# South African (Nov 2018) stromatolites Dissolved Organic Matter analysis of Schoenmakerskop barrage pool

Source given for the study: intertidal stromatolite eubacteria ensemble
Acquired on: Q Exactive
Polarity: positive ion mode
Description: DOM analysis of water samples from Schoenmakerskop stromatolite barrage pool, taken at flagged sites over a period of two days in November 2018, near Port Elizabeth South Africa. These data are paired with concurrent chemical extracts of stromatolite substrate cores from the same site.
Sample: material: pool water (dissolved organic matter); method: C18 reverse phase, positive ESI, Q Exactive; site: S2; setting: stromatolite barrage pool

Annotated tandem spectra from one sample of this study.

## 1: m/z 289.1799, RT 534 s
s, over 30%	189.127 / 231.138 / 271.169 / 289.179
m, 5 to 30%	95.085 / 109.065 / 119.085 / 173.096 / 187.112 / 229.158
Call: Composition C18H25O3+; not identified further.
Peak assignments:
- 289.179 precursor
- 271.169 C18H23O2+ (loss of H2O)
- 231.138 C15H19O2+ (loss of C3H6O)
- 229.158 C16H21O+ (loss of C2H4O2)
- 189.127 C13H17O+
- 187.112 C13H15O+
- 173.096 C12H13O+
- 119.085 C9H11+
- 109.065 C7H9O+
- 95.085 C7H11+

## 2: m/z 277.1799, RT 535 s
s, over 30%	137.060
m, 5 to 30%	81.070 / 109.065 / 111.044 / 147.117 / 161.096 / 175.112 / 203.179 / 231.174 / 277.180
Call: Composition C17H25O3+; not identified further.
Peak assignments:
- 277.180 precursor
- 231.174 C16H23O+ (loss of CH2O2)
- 203.179 C15H23+ (loss of C2H2O3)
- 175.112 C12H15O+
- 161.096 C11H13O+
- 147.117 C11H15+
- 137.060 C8H9O2+
- 111.044 C6H7O2+
- 109.065 C7H9O+
- 81.070 C6H9+

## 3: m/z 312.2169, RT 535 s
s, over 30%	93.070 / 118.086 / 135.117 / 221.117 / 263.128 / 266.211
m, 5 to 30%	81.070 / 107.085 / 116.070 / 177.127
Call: Ion C17H30NO4+, likely [M+H]+ of C17H29NO4; structure open.
Peak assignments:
- 266.211 C16H28NO2+ (loss of CH2O2)
- 177.127 C12H17O+
- 135.117 C10H15+
- 118.086 C5H12NO2+
- 116.070 C5H10NO2+
- 107.085 C8H11+
- 93.070 C7H9+
- 81.070 C6H9+
